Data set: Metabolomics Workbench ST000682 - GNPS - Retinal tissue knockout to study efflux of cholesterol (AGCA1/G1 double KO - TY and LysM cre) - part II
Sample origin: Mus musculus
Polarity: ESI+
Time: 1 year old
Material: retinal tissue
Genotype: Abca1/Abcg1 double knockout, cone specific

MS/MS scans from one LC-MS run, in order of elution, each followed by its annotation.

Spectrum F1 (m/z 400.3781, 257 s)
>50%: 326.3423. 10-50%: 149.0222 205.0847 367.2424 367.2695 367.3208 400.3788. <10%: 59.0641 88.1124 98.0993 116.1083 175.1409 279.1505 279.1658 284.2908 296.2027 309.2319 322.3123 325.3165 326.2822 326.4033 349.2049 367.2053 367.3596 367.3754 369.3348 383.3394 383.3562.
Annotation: Composition C24H50NO3+; not identified further. Estimated probability 0.93.
Peak assignments: 88.1124 = C5H14N+; 326.3423 = C21H44NO+; 369.3348 = C23H45O3+; 400.3788 = C24H50NO3+ (precursor)

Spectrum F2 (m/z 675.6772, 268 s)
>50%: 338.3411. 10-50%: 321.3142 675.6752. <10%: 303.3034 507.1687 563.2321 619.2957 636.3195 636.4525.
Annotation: Composition C44H87N2O2+; not identified further. Estimated probability 0.98.
Peak assignments: 303.3034 = C22H39+; 321.3142 = C22H41O+; 338.3411 = C22H44NO+; 675.6752 = C44H87N2O2+ (precursor)

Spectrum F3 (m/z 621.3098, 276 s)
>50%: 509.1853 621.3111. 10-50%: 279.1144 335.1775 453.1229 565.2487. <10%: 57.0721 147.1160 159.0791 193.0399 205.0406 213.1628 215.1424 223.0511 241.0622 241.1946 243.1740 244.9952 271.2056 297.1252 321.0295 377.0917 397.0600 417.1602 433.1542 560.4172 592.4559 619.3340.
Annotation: Ion C33H51O7P2+, likely [M+H]+ of C33H50O7P2; structure open. Estimated probability 0.94.
Peak assignments: 215.1424 = C15H19O+; 223.0511 = C11H12O3P+; 271.2056 = C19H27O+; 279.1144 = C15H20O3P+; 397.0600 = C17H19O7P2+; 433.1542 = C19H31O7P2+; 453.1229 = C21H27O7P2+; 509.1853 = C25H35O7P2+; 565.2487 = C29H43O7P2+; 621.3111 = C33H51O7P2+ (precursor)
Chance of each structure for C33H50O7P2 [M+H]+: CC(C)(C)c1ccc(OP2OCC3(CO2)COP(=O)(Oc2ccc(C(C)(C)C)cc2C(C)(C)C)OC3)c(C(C)(C)C)c1 0.30; CC(C)(C)c1ccc(OP2(=O)OCC3(CO2)COP(=O)(c2ccc(C(C)(C)C)cc2C(C)(C)C)OC3)c(C(C)(C)C)c1 (in silico) 0.04; other 0.66

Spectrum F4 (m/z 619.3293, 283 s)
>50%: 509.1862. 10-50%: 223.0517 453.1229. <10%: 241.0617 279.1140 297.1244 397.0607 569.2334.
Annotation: Unknown.

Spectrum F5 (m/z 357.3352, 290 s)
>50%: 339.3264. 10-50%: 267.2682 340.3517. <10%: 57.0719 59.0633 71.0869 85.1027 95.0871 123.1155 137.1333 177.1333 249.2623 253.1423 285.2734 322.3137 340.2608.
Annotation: Ion C22H45O3+, likely [M+H]+ of C22H44O3; structure open. Estimated probability 0.97.
Peak assignments: 267.2682 = C18H35O+; 339.3264 = C22H43O2+
Chance of each structure for C22H44O3 [M+H]+: 3-hydroxybutyl octadecanoate, CCCCCCCCCCCCCCCCCC(=O)OCCC(C)O 0.18; 2-hydroxybutyl octadecanoate, CCCCCCCCCCCCCCCCCC(=O)OCC(O)CC 0.04; other 0.78

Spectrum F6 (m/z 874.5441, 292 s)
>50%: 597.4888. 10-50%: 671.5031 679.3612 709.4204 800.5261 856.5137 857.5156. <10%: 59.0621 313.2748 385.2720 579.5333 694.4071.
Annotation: Level 3: PI 36:5 | C45H77O13P | [M+NH4]+.
Peak assignments: 313.2748 = C19H37O3+; 671.5031 = C38H72O7P+; 856.5137 = C45H77O13P+•; 857.5156 = C45H78O13P+

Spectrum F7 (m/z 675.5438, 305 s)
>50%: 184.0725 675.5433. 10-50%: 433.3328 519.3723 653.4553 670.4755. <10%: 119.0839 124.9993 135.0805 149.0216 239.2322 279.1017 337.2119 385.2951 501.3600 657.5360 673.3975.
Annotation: Fragments are those of a sphingomyelin. Mass fits SM 32:1;O2, C37H75N2O6P, as [M+H]+.
Peak assignments: 184.0725 = C5H15NO4P+; 675.5433 = C37H76N2O6P+ (precursor)

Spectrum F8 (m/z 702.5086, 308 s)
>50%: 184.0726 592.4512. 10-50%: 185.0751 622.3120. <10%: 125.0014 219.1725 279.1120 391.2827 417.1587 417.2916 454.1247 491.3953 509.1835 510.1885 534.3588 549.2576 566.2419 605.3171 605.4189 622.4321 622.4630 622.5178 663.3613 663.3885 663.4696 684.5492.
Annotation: Lipid: PC 30:2 (C38H72NO8P, [M+H]+).
Peak assignments: 184.0726 = C5H15NO4P+; 391.2827 = C24H39O4+; 592.4512 = C35H63NO4P+; 605.4189 = C32H62O8P+

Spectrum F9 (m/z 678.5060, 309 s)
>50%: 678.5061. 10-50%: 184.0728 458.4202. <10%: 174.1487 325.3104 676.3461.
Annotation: Lipid: PC 28:0 (C36H72NO8P, [M+H]+).
Peak assignments: 184.0728 = C5H15NO4P+; 325.3104 = C21H41O2+; 458.4202 = C27H56NO4+; 678.5061 = C36H73NO8P+ (precursor)

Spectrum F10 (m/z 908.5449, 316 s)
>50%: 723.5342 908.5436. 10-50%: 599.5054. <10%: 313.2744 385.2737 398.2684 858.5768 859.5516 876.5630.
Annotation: Lipid: PS 46:12 (C52H78NO10P, [M+H]+).
Peak assignments: 599.5054 = C39H67O4+; 908.5436 = C52H79NO10P+ (precursor)

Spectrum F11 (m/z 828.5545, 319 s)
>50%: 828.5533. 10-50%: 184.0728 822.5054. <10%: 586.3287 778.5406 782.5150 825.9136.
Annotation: phosphatidylcholine; PC 40:9; C48H78NO8P; [M+H]+.
Peak assignments: 184.0728 = C5H15NO4P+; 778.5406 = C44H77NO8P+; 828.5533 = C48H79NO8P+ (precursor)

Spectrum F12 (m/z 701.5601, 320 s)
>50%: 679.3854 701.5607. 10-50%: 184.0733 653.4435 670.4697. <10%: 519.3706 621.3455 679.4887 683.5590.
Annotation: [M+H]+ of SM 34:2;O2, C39H77N2O6P (rule-based lipid annotation). Sum composition; the individual chains are not resolved.
Peak assignments: 184.0733 = C5H15NO4P+; 701.5607 = C39H78N2O6P+ (precursor)

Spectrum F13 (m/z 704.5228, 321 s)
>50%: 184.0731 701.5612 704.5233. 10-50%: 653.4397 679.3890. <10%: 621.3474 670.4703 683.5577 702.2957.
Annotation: Lipid: PC 30:1 (C38H74NO8P, [M+H]+).
Peak assignments: 184.0731 = C5H15NO4P+; 704.5233 = C38H75NO8P+ (precursor)

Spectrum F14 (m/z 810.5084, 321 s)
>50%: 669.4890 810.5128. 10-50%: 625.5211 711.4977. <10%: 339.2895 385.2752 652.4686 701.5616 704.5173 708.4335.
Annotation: Lipid: PE 42:11 (C47H72NO8P, [M+H]+).
Peak assignments: 385.2752 = C25H37O3+; 625.5211 = C41H69O4+; 669.4890 = C45H65O4+; 704.5173 = C45H71NO3P+; 711.4977 = C47H67O5+; 810.5128 = C47H73NO8P+ (precursor)

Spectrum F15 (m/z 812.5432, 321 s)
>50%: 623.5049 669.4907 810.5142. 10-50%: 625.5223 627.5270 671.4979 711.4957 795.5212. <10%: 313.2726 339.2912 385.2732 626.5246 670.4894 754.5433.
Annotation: Lipid: PG 38:6 (C44H75O10P, [M+NH4]+). Only the total of carbons and double bonds is known.
Peak assignments: 623.5049 = C41H67O4+; 625.5223 = C41H69O4+; 711.4957 = C40H72O8P+; 795.5212 = C44H76O10P+

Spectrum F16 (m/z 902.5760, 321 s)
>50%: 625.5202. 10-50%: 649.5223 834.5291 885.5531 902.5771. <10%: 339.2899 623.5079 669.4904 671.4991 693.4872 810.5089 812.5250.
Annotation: Fragments are those of a phosphatidylinositol. Mass fits PI 38:5, C47H81O13P, as [M+NH4]+. Only the total of carbons and double bonds is known.
Peak assignments: 339.2899 = C21H39O3+; 623.5079 = C34H71O9+; 649.5223 = C36H73O9+; 834.5291 = C46H77NO10P+; 885.5531 = C47H82O13P+; 902.5771 = C47H85NO13P+ (precursor)

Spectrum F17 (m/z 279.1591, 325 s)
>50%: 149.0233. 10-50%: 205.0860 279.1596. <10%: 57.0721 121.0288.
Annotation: Composition C16H23O4+; not identified further. Possibly formed in the source. Estimated probability 1.00.
Peak assignments: 121.0288 = C7H5O2+; 149.0233 = C8H5O3+; 205.0860 = C12H13O3+; 279.1596 = C16H23O4+ (precursor)

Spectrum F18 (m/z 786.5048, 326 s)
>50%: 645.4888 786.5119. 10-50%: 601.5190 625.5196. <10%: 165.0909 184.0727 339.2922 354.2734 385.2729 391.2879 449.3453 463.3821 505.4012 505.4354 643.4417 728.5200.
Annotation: Lipid: PE 40:9 (C45H72NO8P, [M+H]+).
Peak assignments: 601.5190 = C39H69O4+; 625.5196 = C41H69O4+; 645.4888 = C43H65O4+; 786.5119 = C45H73NO8P+ (precursor)

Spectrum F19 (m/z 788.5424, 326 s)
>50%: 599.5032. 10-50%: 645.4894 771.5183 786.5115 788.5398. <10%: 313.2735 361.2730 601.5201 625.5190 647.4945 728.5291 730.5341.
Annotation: Composition C42H79NO10P+; not identified further. Estimated probability 0.97.
Peak assignments: 313.2735 = C19H37O3+; 599.5032 = C39H67O4+; 601.5201 = C39H69O4+; 645.4894 = C39H68NO4P+•; 771.5183 = C42H76O10P+; 788.5398 = C42H79NO10P+ (precursor)

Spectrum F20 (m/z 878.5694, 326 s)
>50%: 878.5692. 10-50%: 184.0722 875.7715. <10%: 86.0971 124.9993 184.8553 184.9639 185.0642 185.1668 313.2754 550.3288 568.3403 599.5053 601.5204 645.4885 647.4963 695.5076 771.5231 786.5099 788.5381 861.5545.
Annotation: Level 3: PC 44:12 | C52H80NO8P | [M+H]+.
Peak assignments: 124.9993 = C2H6O4P+; 184.0722 = C5H15NO4P+; 550.3288 = C30H49NO6P+; 599.5053 = C39H67O4+; 601.5204 = C39H69O4+; 878.5692 = C52H81NO8P+ (precursor)
